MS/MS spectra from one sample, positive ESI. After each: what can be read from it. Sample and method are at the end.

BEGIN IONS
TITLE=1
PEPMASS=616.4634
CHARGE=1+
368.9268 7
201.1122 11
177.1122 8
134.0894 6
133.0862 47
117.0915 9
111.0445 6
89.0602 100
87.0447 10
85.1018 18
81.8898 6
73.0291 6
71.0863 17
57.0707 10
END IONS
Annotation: Likely formula C30H62O11 ([M+NH4]+, ion C30H66NO11+). Class: Organooxygen compounds. Estimated probability 0.95. Eluted at 321 s.
Possible structures for C30H62O11 [M+NH4]+ (probability): CCCCCCCCCCOCCOCCOCCOCCOCCOCCOCCOCCOCCOCCO: 46%; other: 54%
Peaks: 201.1122 C10H17O4+; 177.1122 C8H17O4+; 133.0862 C6H13O3+; 117.0915 C6H13O2+; 111.0445 C6H7O2+; 89.0602 C4H9O2+; 87.0447 C4H7O2+; 85.1018 C6H13+; 73.0291 C3H5O2+; 71.0863 C5H11+; 57.0707 C4H9+

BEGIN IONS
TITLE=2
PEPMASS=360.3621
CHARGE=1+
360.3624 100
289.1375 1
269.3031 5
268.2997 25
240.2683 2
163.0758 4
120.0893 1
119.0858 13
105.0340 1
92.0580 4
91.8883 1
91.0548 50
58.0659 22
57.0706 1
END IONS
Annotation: Likely formula C25H46N ([M]+, ion C25H46N+). Class: Benzene and substituted derivatives. Estimated probability 0.94. Eluted at 364 s.
Possible structures for C25H46N [M]+ (probability): (4-ethylphenyl)methyl-dimethyl-tetradecylazanium, CCCCCCCCCCCCCC[N+](C)(C)Cc1ccc(CC)cc1: 49%; Cetalkonium, CCCCCCCCCCCCCCCC[N+](C)(C)Cc1ccccc1: 13%; other: 38%
Peaks: 360.3624 precursor; 268.2997 C18H38N+ loss of C7H8; 240.2683 C16H34N+; 119.0858 C9H11+; 91.0548 C7H7+; 58.0659 C3H8N+

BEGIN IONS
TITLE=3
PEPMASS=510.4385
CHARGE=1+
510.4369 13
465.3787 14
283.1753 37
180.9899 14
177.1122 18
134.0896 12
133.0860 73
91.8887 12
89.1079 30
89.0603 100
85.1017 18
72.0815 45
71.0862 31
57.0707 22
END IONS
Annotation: Composition C27H60NO7+; not identified further. Class: Organooxygen compounds. Estimated probability 0.99. Eluted at 368 s.
Peaks: 510.4369 precursor; 465.3787 C25H53O7+ loss of C2H7N; 283.1753 C12H27O7+; 85.1017 C6H13+; 71.0862 C5H11+; 57.0707 C4H9+

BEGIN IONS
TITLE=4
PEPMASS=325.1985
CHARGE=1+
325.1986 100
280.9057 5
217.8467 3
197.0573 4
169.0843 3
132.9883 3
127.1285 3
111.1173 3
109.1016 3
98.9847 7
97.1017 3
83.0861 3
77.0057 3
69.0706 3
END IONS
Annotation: Likely formula C16H30O5 ([M+Na]+, ion C16H30NaO5+). Another ion of the same compound would help confirm this. Estimated probability 0.91. Eluted at 370 s.
Peaks: 325.1986 precursor; 169.0843 C7H14NaO3+; 111.1173 C8H15+; 109.1016 C8H13+; 97.1017 C7H13+; 83.0861 C6H11+; 69.0706 C5H9+

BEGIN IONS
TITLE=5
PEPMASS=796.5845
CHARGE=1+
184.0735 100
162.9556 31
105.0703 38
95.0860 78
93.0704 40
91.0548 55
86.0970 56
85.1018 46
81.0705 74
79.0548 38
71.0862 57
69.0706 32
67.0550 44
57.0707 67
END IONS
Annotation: Composition C45H83NO8P+; not identified further. Class: Glycerophospholipids. Estimated probability 0.99. Eluted at 498 s.
Peaks: 184.0735 C5H15NO4P+; 105.0703 C8H9+; 95.0860 C7H11+; 93.0704 C7H9+; 91.0548 C7H7+; 86.0970 C5H12N+; 85.1018 C6H13+; 81.0705 C6H9+; 79.0548 C6H7+; 71.0862 C5H11+; 69.0706 C5H9+; 67.0550 C5H7+; 57.0707 C4H9+

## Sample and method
Source: Homo sapiens
Mass spectrometer: Q Exactive
Study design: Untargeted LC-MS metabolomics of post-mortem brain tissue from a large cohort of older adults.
Material: brain tissue
Project: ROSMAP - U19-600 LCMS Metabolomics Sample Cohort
